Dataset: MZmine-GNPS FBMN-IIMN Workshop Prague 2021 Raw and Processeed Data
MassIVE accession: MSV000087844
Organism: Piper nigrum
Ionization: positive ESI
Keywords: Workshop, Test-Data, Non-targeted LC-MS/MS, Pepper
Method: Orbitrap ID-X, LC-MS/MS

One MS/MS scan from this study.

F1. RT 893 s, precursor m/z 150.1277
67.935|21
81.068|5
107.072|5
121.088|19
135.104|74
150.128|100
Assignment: Composition C10H16N+; not identified further. Confidence 0.97.
Peaks:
  121.088 C8H11N+•
  135.104 C9H13N+•
  150.128 C10H16N+ (precursor)
